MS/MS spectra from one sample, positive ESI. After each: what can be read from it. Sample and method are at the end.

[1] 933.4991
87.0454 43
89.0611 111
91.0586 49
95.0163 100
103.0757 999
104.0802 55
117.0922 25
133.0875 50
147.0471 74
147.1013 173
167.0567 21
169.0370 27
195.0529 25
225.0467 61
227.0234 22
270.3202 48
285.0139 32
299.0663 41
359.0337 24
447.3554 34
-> No confident match or formula. RT 9.8 min.

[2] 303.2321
81.0713 65 C6H9+
83.0867 56 C6H11+
90.9775 30
95.0868 86 C7H11+
107.0870 65 C8H11+
109.1026 64 C8H13+
119.0868 57 C9H11+
121.1024 26 C9H13+
123.1180 25 C9H15+
133.1028 52
135.1182 48 C10H15+
145.1018 24 C11H13+
147.1185 54
149.1338 29 C11H17+
159.1179 25 C12H15+
173.1349 52
187.1506 55
199.1481 87 C15H19+
201.1662 56
213.1662 75
215.1826 64
257.2257 97 C19H29+ (loss of CH2O2)
267.2143 82
285.1913 29
285.2205 451 C20H29O+ (loss of H2O)
286.2289 121 C20H30O+•
287.2393 41
303.2311 999 precursor
-> Composition C20H31O2+; not identified further. RT 6.4 min.

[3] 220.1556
83.0609 257 C4H7N2+
95.0618 429 C5H7N2+
97.0764 463 C5H9N2+
109.0775 433 C6H9N2+
110.0715 770 C5H8N3+
111.0919 450 C6H11N2+
112.0871 966 C5H10N3+
122.0715 284 C6H8N3+ (loss of C5H10N2)
123.0918 275 C7H11N2+ (loss of C4H7N3)
124.0885 339
134.0731 325
136.0885 629
137.0838 999 C6H9N4+ (loss of C5H9N)
138.1042 555
149.0840 307
151.0980 399 C7H11N4+ (loss of C4H7N)
161.0846 392
162.1026 332 C9H12N3+ (loss of C2H6N2)
163.0998 372
175.0977 318 C9H11N4+ (loss of C2H7N)
176.0955 238
177.1159 513
178.1113 633
179.0925 795
179.1317 420
203.1321 322
204.1278 255
220.1558 848 precursor
-> Composition C11H18N5+; not identified further. Another ion of the same compound would help confirm this. RT 10.7 min.

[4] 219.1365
83.0617 279 C4H7N2+
95.0618 346 C5H7N2+
97.0765 329 C5H9N2+
109.0764 511 C6H9N2+
110.0716 777 C5H8N3+
111.0932 398
112.0872 644 C5H10N3+
122.0713 237 C6H8N3+ (loss of C4H7N3)
123.0933 194
124.0886 271
134.0730 250
135.0664 196 C6H7N4+ (loss of C4H8N2)
136.0867 762 C7H10N3+ (loss of C3H5N3)
137.0820 999 C6H9N4+ (loss of C4H6N2)
138.1042 411 C7H12N3+ (loss of C3H3N3)
149.0841 239
150.1025 243 C8H12N3+ (loss of C2H3N3)
151.0976 328 C7H11N4+ (loss of C3H4N2)
161.0821 535 C8H9N4+ (loss of C2H6N2)
162.1047 305
163.0997 270
175.1003 290
177.1159 595
178.1112 694
179.0925 772
202.1086 336 C10H12N5+ (loss of NH3)
203.1321 245
219.1363 856 precursor
-> Composition C10H15N6+; not identified further. RT 9.8 min.

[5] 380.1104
240.1050 26
284.0920 84
285.1001 22
312.0724 32
312.0885 49 C17H14NO5+ (loss of C2H5NaO)
312.1225 999
313.1257 256
334.0660 32
334.1044 708 C18H17NNaO4+ (loss of CH2O2)
335.1076 186
-> Composition C19H19NNaO6+; not identified further. Another ion of the same compound would help confirm this. RT 4.0 min.

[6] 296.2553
84.9609 12
87.0449 12 C4H7O2+
89.0610 46
95.0866 7 C7H11+
103.0768 63 C5H11O2+
133.0872 14
147.1026 8
158.9299 8
190.9063 6
204.9352 10
222.9462 8
232.9277 50
250.9384 55
296.2555 999 precursor
-> Composition C16H35NNaO2+; not identified further. Another ion of the same compound would help confirm this. RT 4.7 min.

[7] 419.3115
85.0770 26
85.1016 681 C6H13+
86.1054 27
89.0601 394
127.1492 20
133.0873 119
144.1117 20
149.0231 999 C8H5O3+
150.0287 110
151.0964 212 C6H15O4+
167.0353 28
182.1929 22
200.2387 49
227.9360 26
264.1327 25
284.8175 49
355.1975 26
357.2115 46
363.2034 33
365.2529 98
373.3500 108
403.3814 32
-> C26H43O4+; most likely C26H42O4 as [M+H]+. No structure assigned. RT 9.5 min.
Structure candidates for C26H42O4 [M+H]+, most likely first: 36% Diisononyl phthalate, CC(C)CCCCCCOC(=O)c1ccccc1C(=O)OCCCCCCC(C)C; 64% none of these

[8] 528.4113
85.1024 205 C6H13+
89.0611 999 C4H9O2+
89.8684 35
90.0641 38
133.0860 545 C6H13O3+
134.0907 33
140.0691 76
169.0664 36
177.1147 167 C11H15NO+•
229.2195 35
330.1040 35
371.2328 57
511.3954 37
-> C26H58NO9+; most likely C26H54O9 as [M+NH4]+. No structure assigned. RT 6.1 min.
Structure candidates for C26H54O9 [M+NH4]+, most likely first: 47% CCCCCCCCCCOCCOCCOCCOCCOCCOCCOCCOCCO; 8% CC(C)CCCCCCCOCCOCCOCCOCCOCCOCCOCCOCCO; 4% CCCCCC(CCC)COCCOCCOCCOCCOCCOCCOCCOCCO; 41% none of these

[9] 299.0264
93.0340 86 C6H5O+
106.0656 77 C7H8N+
108.0683 76
116.0278 138 C3H6N3S+
120.0459 135 C7H6NO+
123.0917 999 C7H11N2+
124.0769 24
124.0952 95
136.0410 187
138.0549 78 C7H8NO2+
148.0524 196
149.0730 50
151.0864 349 C8H11N2O+
184.0061 705 C7H6NO3S+
185.0115 65
299.0265 331 precursor
-> C10H11N4O3S2+; most likely C10H10N4O3S2 as [M+H]+. No structure assigned. RT 2.5 min.
Structure candidates for C10H10N4O3S2 [M+H]+, most likely first: 16% Cc1nnc(NS(=O)(=O)c2ccc(NC=O)cc2)s1 (in silico); 3% CN(c1nncs1)S(=O)(=O)c1ccc(NC=O)cc1 (in silico); 81% none of these

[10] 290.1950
81.0711 310 C6H9+
95.0859 485 C7H11+
97.1022 65 C7H13+
99.0809 675 C6H11O+
101.0614 61
107.0868 95 C8H11+
109.1026 428 C8H13+
111.0819 66 C7H11O+
113.0971 204 C7H13O+
121.1019 62 C9H13+
123.1179 224 C9H15+
133.1025 69 C10H13+
141.1287 94 C9H17O+
155.1830 65
165.1633 438 C12H21+
175.1131 80 C12H15O+
183.1743 999 C12H23O+
184.1804 136
188.0474 65
193.1238 86 C12H17O2+ (loss of C2H11NO3)
242.2500 101
245.1932 69
249.1137 100
273.1723 79 C14H25O5+ (loss of NH3)
273.2252 106
-> C14H28NO5+; most likely C14H24O5 as [M+NH4]+. No structure assigned. RT 6.0 min.

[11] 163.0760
95.0504 34
100.0255 29
105.0338 999 C7H5O+ (loss of C3H6O)
106.0372 99
113.9639 114
116.9676 69
131.9759 80
139.9821 112
163.0752 254 precursor
-> Composition C10H11O2+; not identified further. RT 6.5 min.
Structure candidates, most likely first: 5% 3-hydroxypropyl benzoate, O=C(OCCCO)c1ccccc1 as [M+H-H2O]+; 5% Benzoylacetone, CC(=O)CC(=O)c1ccccc1 as [M+H]+; 4% Allyl benzoate, C=CCOC(=O)c1ccccc1 as [M+H]+; 86% none of these

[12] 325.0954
89.0608 69 C4H9O2+
92.0508 188 C6H6N+
108.0459 276
110.0615 50 C6H8NO+
126.1558 42
142.0610 401 C5H8N3O2+
151.0885 341
156.0112 999 C6H6NO2S+
170.0946 319
218.1137 55
289.9549 47
297.0707 253
325.0952 922 precursor
-> C13H17N4O4S+; most likely C13H16N4O4S as [M+H]+. No structure assigned. RT 3.9 min.
Structure candidates for C13H16N4O4S [M+H]+, most likely first: 9% CCOc1nc(NS(=O)(=O)c2ccc(N)cc2)cc(OC)n1 (in silico); 5% CCOc1cc(NS(=O)(=O)c2ccc(N)cc2)nc(OC)n1 (in silico); 3% CCOc1cc(OC)nc(NS(=O)(=O)c2ccc(N)cc2)n1 (in silico); 83% none of these

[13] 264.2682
79.0548 195 C6H7+
81.0704 398 C6H9+
83.0860 195 C6H11+
85.1017 522 C6H13+
93.0704 343 C7H9+
95.0859 340 C7H11+
96.0822 203 C6H10N+
97.1016 140 C7H13+
107.0858 371 C8H11+
109.1014 250 C8H13+
110.0967 244 C7H12N+
121.1027 297
123.1169 112 C9H15+
124.1122 386 C8H14N+
135.1167 219 C10H15+
138.1276 631 C9H16N+
149.1323 149 C11H17+
152.1432 752 C10H18N+
166.1588 854 C11H20N+ (loss of C7H14)
167.1646 96
180.1745 761 C12H22N+ (loss of C6H12)
194.1901 672 C13H24N+ (loss of C5H10)
195.1934 110
208.2057 477 C14H26N+ (loss of C4H8)
209.2093 112
222.2211 139 C15H28N+ (loss of C3H6)
247.2418 105 C18H31+ (loss of NH3)
264.2680 999 precursor
-> Composition C18H34N+; not identified further. Likely class: Organonitrogen compounds. RT 7.4 min.

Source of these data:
MS platform: Q Exactive
Study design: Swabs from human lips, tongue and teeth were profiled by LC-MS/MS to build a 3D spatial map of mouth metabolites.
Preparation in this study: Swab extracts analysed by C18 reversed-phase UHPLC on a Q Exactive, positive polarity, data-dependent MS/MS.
Run type: standard
Method: C18 RP-UHPLC, Q Exactive, positive mode
Data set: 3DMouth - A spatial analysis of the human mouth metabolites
